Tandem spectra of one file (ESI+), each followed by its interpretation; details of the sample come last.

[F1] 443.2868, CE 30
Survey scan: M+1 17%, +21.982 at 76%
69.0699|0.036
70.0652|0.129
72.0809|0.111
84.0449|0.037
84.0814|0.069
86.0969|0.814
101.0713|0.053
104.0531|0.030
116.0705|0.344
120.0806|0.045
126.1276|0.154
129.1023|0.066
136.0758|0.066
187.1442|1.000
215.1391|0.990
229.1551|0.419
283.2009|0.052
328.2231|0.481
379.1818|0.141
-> Ion C21H39N4O6+, likely [M+H]+ of C21H38N4O6; structure open. RT = 8.6 min.
Structure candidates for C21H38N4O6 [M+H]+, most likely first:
CCC(C)C(NC(=O)C(N)C(C)O)C(=O)NC(C(=O)N1CCCC1C(=O)O)C(C)CC (in silico): 0.07
CCC(C)C(NC(=O)C(N)C(C)O)C(=O)NC(CC(C)C)C(=O)N1CCCC1C(=O)O (in silico): 0.04
not listed: 0.89
Fragment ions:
328.2231 C16H30N3O4+
283.2009 C15H27N2O3+
229.1551 C11H21N2O3+
215.1391 C10H19N2O3+
187.1442 C9H19N2O2+
136.0758 C8H10NO+
129.1023 C6H13N2O+
126.1276 C8H16N+
120.0806 C8H10N+
116.0705 C5H10NO2+
101.0713 C4H9N2O+
86.0969 C5H12N+
84.0814 C5H10N+
72.0809 C4H10N+
70.0652 C4H8N+

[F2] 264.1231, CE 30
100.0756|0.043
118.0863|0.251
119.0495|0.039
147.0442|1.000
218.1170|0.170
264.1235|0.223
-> Ion C14H18NO4+, likely [M+H]+ of C14H17NO4; structure open. RT = 8.8 min.
Structure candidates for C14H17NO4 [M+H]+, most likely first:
CN(CCCC(=O)O)C(=O)C=Cc1ccc(O)cc1: 0.24
not listed: 0.76
Fragment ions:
264.1235 C14H18NO4+ (precursor)
218.1170 C13H16NO2+ (loss of CH2O2)
147.0442 C9H7O2+
118.0863 C5H12NO2+
100.0756 C5H10NO+

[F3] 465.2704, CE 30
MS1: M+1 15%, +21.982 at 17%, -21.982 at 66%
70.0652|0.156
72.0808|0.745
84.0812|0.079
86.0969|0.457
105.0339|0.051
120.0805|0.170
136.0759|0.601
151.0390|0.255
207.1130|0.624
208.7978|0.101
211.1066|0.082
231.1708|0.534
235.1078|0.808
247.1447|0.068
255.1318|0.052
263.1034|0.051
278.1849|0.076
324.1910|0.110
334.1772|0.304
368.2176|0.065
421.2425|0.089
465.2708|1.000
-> Ion C23H37N4O6+, likely [M+H]+ of C23H36N4O6; structure open. RT = 8.6 min.
Fragment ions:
465.2708 C23H37N4O6+ (precursor)
368.2176 C18H30N3O5+ (loss of C5H7NO)
334.1772 C17H24N3O4+
324.1910 C16H26N3O4+
263.1034 C13H15N2O4+
247.1447 C14H19N2O2+
235.1078 C12H15N2O3+
231.1708 C11H23N2O3+
207.1130 C11H15N2O2+
151.0390 C8H7O3+
136.0759 C8H10NO+
120.0805 C8H10N+
105.0339 C7H5O+
86.0969 C5H12N+
84.0812 C5H10N+
72.0808 C4H10N+
70.0652 C4H8N+

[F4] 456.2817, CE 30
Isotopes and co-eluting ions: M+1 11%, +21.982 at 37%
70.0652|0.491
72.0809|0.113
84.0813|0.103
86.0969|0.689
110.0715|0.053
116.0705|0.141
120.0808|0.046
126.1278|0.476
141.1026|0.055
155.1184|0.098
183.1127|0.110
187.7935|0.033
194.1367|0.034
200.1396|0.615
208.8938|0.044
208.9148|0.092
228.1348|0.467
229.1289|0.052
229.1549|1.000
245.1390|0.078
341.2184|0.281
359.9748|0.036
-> Ion C21H38N5O6+, likely [M+H]+ of C21H37N5O6; structure open. Class: Polypeptides. RT = 8.7 min.
Fragment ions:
341.2184 C16H29N4O4+
229.1549 C11H21N2O3+
229.1289 C9H17N4O3+
228.1348 C10H18N3O3+
200.1396 C9H18N3O2+
183.1127 C9H15N2O2+
155.1184 C8H15N2O+
141.1026 C7H13N2O+
126.1278 C8H16N+
120.0808 C8H10N+
116.0705 C5H10NO2+
110.0715 C5H8N3+
86.0969 C5H12N+
84.0813 C5H10N+
72.0809 C4H10N+
70.0652 C4H8N+

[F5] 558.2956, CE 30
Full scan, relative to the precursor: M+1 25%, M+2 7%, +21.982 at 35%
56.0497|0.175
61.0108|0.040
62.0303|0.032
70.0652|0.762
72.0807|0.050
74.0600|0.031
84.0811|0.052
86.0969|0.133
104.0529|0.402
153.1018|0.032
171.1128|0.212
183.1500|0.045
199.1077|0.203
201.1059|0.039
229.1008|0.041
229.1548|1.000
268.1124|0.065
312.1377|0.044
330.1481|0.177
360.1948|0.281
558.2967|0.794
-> Ion C25H44N5O7S+, likely [M+H]+ of C25H43N5O7S; structure open. Class: Polypeptides. RT = 8.7 min.
Structure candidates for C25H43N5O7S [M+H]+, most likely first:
CCC(C)C(NC(=O)C1CCCN1C(=O)C(CCSC)NC(=O)C1CCCN1C(=O)C(N)C(C)O)C(=O)O (in silico): 0.18
not listed: 0.82
Fragment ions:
558.2967 C25H44N5O7S+ (precursor)
360.1948 C16H30N3O4S+
330.1481 C14H24N3O4S+
312.1377 C14H22N3O3S+
229.1548 C11H21N2O3+
199.1077 C9H15N2O3+
183.1500 C10H19N2O+
171.1128 C8H15N2O2+
104.0529 C4H10NS+
86.0969 C5H12N+
84.0811 C5H10N+
72.0807 C4H10N+
70.0652 C4H8N+
61.0108 C2H5S+
56.0497 C3H6N+

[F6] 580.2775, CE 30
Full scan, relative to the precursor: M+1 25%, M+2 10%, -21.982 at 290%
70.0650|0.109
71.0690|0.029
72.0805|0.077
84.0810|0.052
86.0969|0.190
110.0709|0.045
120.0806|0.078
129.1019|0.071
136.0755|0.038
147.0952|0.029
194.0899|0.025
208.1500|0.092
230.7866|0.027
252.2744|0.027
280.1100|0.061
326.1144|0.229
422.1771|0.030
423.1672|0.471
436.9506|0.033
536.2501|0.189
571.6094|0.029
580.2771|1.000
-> Ion C25H43N5NaO7S+, likely [M+Na]+ of C25H43N5O7S; structure open. Class: Polypeptides. This ion alone may not settle the call. RT = 8.7 min.
Fragment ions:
580.2771 C25H43N5NaO7S+ (precursor)
536.2501 C23H39N5NaO6S+ (loss of C2H4O)
423.1672 C17H28N4NaO5S+
326.1144 C12H21N3NaO4S+
194.0899 C7H13N3NaO2+
147.0952 C6H15N2S+
136.0755 C8H10NO+
129.1019 C6H13N2O+
120.0806 C8H10N+
110.0709 C5H8N3+
86.0969 C5H12N+
84.0810 C5H10N+
72.0805 C4H10N+
70.0650 C4H8N+

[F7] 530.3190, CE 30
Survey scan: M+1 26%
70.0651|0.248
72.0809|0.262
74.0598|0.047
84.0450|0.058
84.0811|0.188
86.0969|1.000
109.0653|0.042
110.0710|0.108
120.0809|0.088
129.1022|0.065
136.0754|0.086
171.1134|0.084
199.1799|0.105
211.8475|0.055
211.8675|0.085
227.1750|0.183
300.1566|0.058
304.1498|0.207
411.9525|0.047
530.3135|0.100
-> Ion C24H44N5O8+, likely [M+H]+ of C24H43N5O8; structure open. RT = 8.8 min.
Fragment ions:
530.3135 C24H44N5O8+ (precursor)
304.1498 C12H22N3O6+
227.1750 C12H23N2O2+
199.1799 C11H23N2O+
171.1134 C8H15N2O2+
136.0754 C8H10NO+
129.1022 C6H13N2O+
120.0809 C8H10N+
110.0710 C5H8N3+
109.0653 C7H9O+
86.0969 C5H12N+
84.0811 C5H10N+
84.0450 C4H6NO+
74.0598 C3H8NO+
72.0809 C4H10N+
70.0651 C4H8N+

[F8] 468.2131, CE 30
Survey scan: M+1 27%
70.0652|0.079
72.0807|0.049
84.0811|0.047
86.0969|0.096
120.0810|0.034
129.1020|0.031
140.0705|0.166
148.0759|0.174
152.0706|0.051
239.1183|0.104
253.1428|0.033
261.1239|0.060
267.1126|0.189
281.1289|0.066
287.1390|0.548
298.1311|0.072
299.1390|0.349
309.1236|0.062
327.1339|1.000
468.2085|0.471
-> Formula only (level 4): C25H29N3O6, [M+H]+. RT = 8.8 min.
Fragment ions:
468.2085 C25H30N3O6+ (precursor)
327.1339 C18H19N2O4+
309.1236 C18H17N2O3+
299.1390 C17H19N2O3+
287.1390 C16H19N2O3+
281.1289 C17H17N2O2+
267.1126 C16H15N2O2+
261.1239 C14H17N2O3+
239.1183 C15H15N2O+
152.0706 C8H10NO2+
148.0759 C9H10NO+
140.0705 C7H10NO2+
86.0969 C5H12N+
84.0811 C5H10N+
72.0807 C4H10N+
70.0652 C4H8N+

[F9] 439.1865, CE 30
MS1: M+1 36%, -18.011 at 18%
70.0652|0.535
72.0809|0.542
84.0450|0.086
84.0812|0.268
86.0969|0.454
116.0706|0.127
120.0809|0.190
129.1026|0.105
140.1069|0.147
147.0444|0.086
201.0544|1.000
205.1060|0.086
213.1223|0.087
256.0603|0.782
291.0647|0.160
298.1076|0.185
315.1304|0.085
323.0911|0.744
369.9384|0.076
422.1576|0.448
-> Unknown. RT = 8.5 min

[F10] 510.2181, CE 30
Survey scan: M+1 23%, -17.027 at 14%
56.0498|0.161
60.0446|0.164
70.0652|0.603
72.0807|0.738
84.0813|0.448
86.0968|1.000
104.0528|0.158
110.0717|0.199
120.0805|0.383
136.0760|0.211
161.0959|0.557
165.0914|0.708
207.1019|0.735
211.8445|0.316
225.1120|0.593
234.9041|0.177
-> The ion is C21H36NO13+. RT = 8.6 min.
Fragment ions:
225.1120 C12H17O4+
207.1019 C12H15O3+
165.0914 C10H13O2+
161.0959 C11H13O+

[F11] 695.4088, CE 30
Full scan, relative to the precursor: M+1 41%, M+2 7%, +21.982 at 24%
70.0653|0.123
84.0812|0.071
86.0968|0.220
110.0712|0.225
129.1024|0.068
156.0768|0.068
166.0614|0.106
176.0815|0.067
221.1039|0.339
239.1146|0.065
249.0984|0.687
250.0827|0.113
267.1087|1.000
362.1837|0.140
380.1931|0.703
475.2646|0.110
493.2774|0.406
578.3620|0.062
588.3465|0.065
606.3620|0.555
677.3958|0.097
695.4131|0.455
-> Ion C32H55N8O9+, likely [M+H]+ of C32H54N8O9; structure open. Class: Polypeptides. RT = 8.5 min.
Fragment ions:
695.4131 C32H55N8O9+ (precursor)
606.3620 C29H48N7O7+ (loss of C3H7NO2)
493.2774 C23H37N6O6+
475.2646 C22H39N2O9+
267.1087 C11H15N4O4+
250.0827 C11H12N3O4+
249.0984 C11H13N4O3+
239.1146 C10H15N4O3+
221.1039 C10H13N4O2+
176.0815 C9H10N3O+
166.0614 C7H8N3O2+
156.0768 C6H10N3O2+
129.1024 C6H13N2O+
110.0712 C5H8N3+
86.0968 C5H12N+
84.0812 C5H10N+
70.0653 C4H8N+

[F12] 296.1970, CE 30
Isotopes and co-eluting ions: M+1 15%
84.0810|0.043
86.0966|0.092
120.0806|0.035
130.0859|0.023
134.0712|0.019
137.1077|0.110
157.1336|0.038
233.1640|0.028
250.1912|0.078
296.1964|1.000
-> The ion is C15H26N3O3+. Class: Carboxylic acids and derivatives. RT = 8.6 min.
Fragment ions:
296.1964 C15H26N3O3+ (precursor)
250.1912 C14H24N3O+ (loss of CH2O2)
157.1336 C8H17N2O+
137.1077 C8H13N2+
134.0712 C7H8N3+
130.0859 C6H12NO2+
120.0806 C8H10N+
86.0966 C5H12N+
84.0810 C5H10N+

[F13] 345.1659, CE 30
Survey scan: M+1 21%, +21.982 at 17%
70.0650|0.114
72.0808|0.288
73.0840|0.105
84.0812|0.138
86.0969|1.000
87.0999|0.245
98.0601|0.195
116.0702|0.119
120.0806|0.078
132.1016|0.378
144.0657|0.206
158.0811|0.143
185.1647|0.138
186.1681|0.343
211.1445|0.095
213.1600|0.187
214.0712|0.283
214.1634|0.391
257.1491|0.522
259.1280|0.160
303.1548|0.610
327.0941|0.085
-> Ion C15H25N2O7+, likely [M+H]+ of C15H24N2O7; structure open. Class: Carboxylic acids and derivatives. RT = 8.8 min.
Fragment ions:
303.1548 C13H23N2O6+ (loss of C2H2O)
257.1491 C12H21N2O4+ (loss of C3H4O3)
214.0712 C9H12NO5+
213.1600 C11H21N2O2+
211.1445 C11H19N2O2+
185.1647 C10H21N2O+
158.0811 C7H12NO3+
144.0657 C6H10NO3+
132.1016 C6H14NO2+
120.0806 C8H10N+
116.0702 C5H10NO2+
98.0601 C5H8NO+
86.0969 C5H12N+
84.0812 C5H10N+
72.0808 C4H10N+
70.0650 C4H8N+

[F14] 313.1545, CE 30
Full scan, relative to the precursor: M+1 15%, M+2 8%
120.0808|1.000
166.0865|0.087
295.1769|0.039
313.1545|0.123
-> [M+H]+ of C18H20N2O3: Phe-Phe, NC(Cc1ccccc1)C(=O)NC(Cc1ccccc1)C(=O)O, or an isomer much like it. Class: Carboxylic acids and derivatives. RT = 8.7 min.
Structure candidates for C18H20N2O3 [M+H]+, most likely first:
Phe-Phe, NC(Cc1ccccc1)C(=O)NC(Cc1ccccc1)C(=O)O: 0.95
not listed: 0.05
Fragment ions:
313.1545 C18H21N2O3+ (precursor)
166.0865 C9H12NO2+
120.0808 C8H10N+

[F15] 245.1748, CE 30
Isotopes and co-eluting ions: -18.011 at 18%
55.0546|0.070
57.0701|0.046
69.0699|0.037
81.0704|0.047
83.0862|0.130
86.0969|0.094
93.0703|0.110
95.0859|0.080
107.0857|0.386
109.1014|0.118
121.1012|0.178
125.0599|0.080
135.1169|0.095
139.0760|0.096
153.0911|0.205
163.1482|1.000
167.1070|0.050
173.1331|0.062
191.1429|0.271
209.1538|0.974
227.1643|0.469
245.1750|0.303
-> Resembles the [M+H]+ spectrum of 3-hydroxylauric acid (CCCCCCCCCC(O)CC(=O)O, m/z 217.1798); the precursor differs by +CO. So [M+H]+ of C13H24O4. The scaffold is a hypothesis. RT = 8.8 min.
Fragment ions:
245.1750 C13H25O4+ (precursor)
227.1643 C13H23O3+ (loss of H2O)
209.1538 C13H21O2+ (loss of 2 H2O)
191.1429 C13H19O+ (loss of 3 H2O)
167.1070 C10H15O2+ (loss of C3H10O2)
163.1482 C12H19+ (loss of CH6O4)
135.1169 C10H15+
125.0599 C7H9O2+
121.1012 C9H13+
109.1014 C8H13+
107.0857 C8H11+
95.0859 C7H11+
93.0703 C7H9+
83.0862 C6H11+
81.0704 C6H9+

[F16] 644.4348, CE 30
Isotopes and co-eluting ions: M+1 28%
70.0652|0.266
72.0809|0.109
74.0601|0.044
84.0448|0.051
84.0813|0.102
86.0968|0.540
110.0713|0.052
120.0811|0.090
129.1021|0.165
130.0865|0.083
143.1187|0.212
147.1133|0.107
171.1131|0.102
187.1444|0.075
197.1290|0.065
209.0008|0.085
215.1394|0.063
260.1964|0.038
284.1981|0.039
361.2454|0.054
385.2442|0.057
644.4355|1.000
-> Ion C30H58N7O8+, likely [M+H]+ of C30H57N7O8; structure open. Class: Carboxylic acids and derivatives. RT = 8.8 min.
Fragment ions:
644.4355 C30H58N7O8+ (precursor)
385.2442 C18H33N4O5+
361.2454 C16H33N4O5+
260.1964 C12H26N3O3+
215.1394 C10H19N2O3+
197.1290 C10H17N2O2+
187.1444 C9H19N2O2+
171.1131 C8H15N2O2+
147.1133 C6H15N2O2+
143.1187 C7H15N2O+
130.0865 C6H12NO2+
129.1021 C6H13N2O+
120.0811 C8H10N+
110.0713 C5H8N3+
86.0968 C5H12N+
84.0813 C5H10N+
84.0448 C4H6NO+
74.0601 C3H8NO+
72.0809 C4H10N+
70.0652 C4H8N+

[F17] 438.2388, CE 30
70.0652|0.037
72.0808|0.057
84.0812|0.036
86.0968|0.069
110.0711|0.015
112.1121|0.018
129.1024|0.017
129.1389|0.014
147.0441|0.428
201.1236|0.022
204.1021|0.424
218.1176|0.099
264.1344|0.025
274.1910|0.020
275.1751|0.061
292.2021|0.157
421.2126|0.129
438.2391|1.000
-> The ion is C25H32N3O4+. RT = 8.8 min.
Fragment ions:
438.2391 C25H32N3O4+ (precursor)
421.2126 C25H29N2O4+ (loss of NH3)
292.2021 C16H26N3O2+
275.1751 C16H23N2O2+
274.1910 C16H24N3O+
264.1344 C13H18N3O3+
218.1176 C13H16NO2+
204.1021 C12H14NO2+
201.1236 C9H17N2O3+
147.0441 C9H7O2+
129.1024 C6H13N2O+
112.1121 C7H14N+
86.0968 C5H12N+
84.0812 C5H10N+
72.0808 C4H10N+
70.0652 C4H8N+

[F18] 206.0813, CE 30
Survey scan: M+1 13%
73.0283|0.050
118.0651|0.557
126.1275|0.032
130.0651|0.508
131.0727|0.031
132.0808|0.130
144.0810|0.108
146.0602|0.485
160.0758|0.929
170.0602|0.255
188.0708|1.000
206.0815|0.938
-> Putatively Indolelactic acid (C11H11NO3, [M+H]+): O=C(O)C(O)Cc1c[nH]c2ccccc12. (Organoheterocyclic compounds / Indoles and derivatives). RT = 8.7 min.
Fragment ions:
206.0815 C11H12NO3+ (precursor)
188.0708 C11H10NO2+ (loss of H2O)
170.0602 C11H8NO+ (loss of 2 H2O)
160.0758 C10H10NO+ (loss of CH2O2)
146.0602 C9H8NO+ (loss of C2H4O2)
144.0810 C10H10N+ (loss of CH2O3)
132.0808 C9H10N+ (piece *Cc1c[nH]c2ccccc12)
130.0651 C9H8N+ indolylmethyl (quinolinium)
118.0651 C8H8N+ (piece *c1c[nH]c2ccccc12)

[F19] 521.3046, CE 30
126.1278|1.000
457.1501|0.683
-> Not annotated. RT = 8.7 min

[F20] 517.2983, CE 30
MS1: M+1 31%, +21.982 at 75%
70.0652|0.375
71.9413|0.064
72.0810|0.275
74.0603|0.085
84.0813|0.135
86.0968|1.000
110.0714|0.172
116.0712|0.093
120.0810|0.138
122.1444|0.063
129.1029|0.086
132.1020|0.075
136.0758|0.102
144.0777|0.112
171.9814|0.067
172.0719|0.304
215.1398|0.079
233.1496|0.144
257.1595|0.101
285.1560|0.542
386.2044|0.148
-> Ion C22H41N6O8+, likely [M+H]+ of C22H40N6O8; structure open. RT = 8.7 min.
Fragment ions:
386.2044 C16H28N5O6+
285.1560 C12H21N4O4+
233.1496 C10H21N2O4+
215.1398 C10H19N2O3+
172.0719 C6H10N3O3+
144.0777 C5H10N3O2+
136.0758 C8H10NO+
132.1020 C6H14NO2+
129.1029 C6H13N2O+
120.0810 C8H10N+
116.0712 C5H10NO2+
110.0714 C5H8N3+
86.0968 C5H12N+
84.0813 C5H10N+
74.0603 C3H8NO+
72.0810 C4H10N+
70.0652 C4H8N+

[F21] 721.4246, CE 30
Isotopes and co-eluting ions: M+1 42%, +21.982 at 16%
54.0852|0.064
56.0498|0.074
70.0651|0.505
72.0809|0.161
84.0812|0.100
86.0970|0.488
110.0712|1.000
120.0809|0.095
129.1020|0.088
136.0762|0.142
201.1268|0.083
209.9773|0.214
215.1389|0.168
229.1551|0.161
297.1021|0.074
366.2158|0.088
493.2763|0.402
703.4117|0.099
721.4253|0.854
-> Ion C34H57N8O9+, likely [M+H]+ of C34H56N8O9; structure open. RT = 8.8 min.
Fragment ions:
721.4253 C34H57N8O9+ (precursor)
703.4117 C34H55N8O8+ (loss of H2O)
493.2763 C23H37N6O6+
297.1021 C20H13N2O+
229.1551 C11H21N2O3+
215.1389 C10H19N2O3+
201.1268 C14H17O+
136.0762 C8H10NO+
129.1020 C6H13N2O+
120.0809 C8H10N+
110.0712 C5H8N3+
86.0970 C5H12N+
84.0812 C5H10N+
72.0809 C4H10N+
70.0651 C4H8N+
56.0498 C3H6N+

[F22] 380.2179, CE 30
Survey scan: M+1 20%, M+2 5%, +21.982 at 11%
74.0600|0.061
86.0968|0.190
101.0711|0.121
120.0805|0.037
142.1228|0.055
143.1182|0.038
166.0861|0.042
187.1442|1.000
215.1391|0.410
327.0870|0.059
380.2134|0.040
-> Ion C19H30N3O5+, likely [M+H]+ of C19H29N3O5; structure open. Class: Polypeptides. RT = 8.6 min.
Structure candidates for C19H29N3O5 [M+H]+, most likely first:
Thr-Ile-Phe, CCC(C)C(NC(=O)C(N)C(C)O)C(=O)NC(Cc1ccccc1)C(=O)O: 0.44
Thr-Leu-Phe, CC(C)CC(NC(=O)C(N)C(C)O)C(=O)NC(Cc1ccccc1)C(=O)O: 0.07
not listed: 0.49
Fragment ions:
215.1391 C10H19N2O3+
187.1442 C9H19N2O2+
166.0861 C9H12NO2+
142.1228 C8H16NO+
101.0711 C4H9N2O+
86.0968 C5H12N+
74.0600 C3H8NO+

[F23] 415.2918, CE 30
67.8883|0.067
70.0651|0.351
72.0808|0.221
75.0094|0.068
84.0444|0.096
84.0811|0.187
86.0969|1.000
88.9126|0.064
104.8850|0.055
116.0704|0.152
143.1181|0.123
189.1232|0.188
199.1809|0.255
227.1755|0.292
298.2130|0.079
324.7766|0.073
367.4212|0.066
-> Ion C20H39N4O5+, likely [M+H]+ of C20H38N4O5; structure open. RT = 8.7 min.
Fragment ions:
298.2130 C15H28N3O3+
227.1755 C12H23N2O2+
199.1809 C11H23N2O+
189.1232 C8H17N2O3+
143.1181 C7H15N2O+
116.0704 C5H10NO2+
86.0969 C5H12N+
84.0811 C5H10N+
84.0444 C4H6NO+
72.0808 C4H10N+
70.0651 C4H8N+

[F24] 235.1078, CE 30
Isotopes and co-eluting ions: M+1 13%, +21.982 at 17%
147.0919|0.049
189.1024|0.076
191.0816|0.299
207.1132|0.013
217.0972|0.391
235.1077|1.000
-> The ion is C12H15N2O3+. RT = 8.5 min.
Fragment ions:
235.1077 C12H15N2O3+ (precursor)
217.0972 C12H13N2O2+ (loss of H2O)
191.0816 C10H11N2O2+ (loss of C2H4O)
189.1024 C11H13N2O+ (loss of CH2O2)
147.0919 C9H11N2+ (loss of C3H4O3)

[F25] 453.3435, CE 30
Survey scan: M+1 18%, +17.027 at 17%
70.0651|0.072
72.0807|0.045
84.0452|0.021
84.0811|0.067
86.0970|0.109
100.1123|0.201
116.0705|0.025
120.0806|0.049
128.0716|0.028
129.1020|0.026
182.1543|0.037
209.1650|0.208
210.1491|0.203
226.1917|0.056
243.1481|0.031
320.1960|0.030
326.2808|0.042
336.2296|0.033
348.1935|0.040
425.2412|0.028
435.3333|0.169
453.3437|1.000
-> The ion is C24H45N4O4+. Class: Lactams. RT = 8.6 min.
Fragment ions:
453.3437 C24H45N4O4+ (precursor)
435.3333 C24H43N4O3+ (loss of H2O)
326.2808 C18H36N3O2+
226.1917 C12H24N3O+
210.1491 C12H20NO2+
209.1650 C12H21N2O+
182.1543 C11H20NO+
129.1020 C6H13N2O+
128.0716 C6H10NO2+
120.0806 C8H10N+
116.0705 C5H10NO2+
100.1123 C6H14N+
86.0970 C5H12N+
84.0811 C5H10N+
84.0452 C4H6NO+
72.0807 C4H10N+
70.0651 C4H8N+

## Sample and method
Instrument: Thermo Q Exactive Orbitrap
Preparation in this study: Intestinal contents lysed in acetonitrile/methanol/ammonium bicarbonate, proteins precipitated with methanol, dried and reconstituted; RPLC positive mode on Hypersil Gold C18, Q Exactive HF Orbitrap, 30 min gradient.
Run type: pooled QC
This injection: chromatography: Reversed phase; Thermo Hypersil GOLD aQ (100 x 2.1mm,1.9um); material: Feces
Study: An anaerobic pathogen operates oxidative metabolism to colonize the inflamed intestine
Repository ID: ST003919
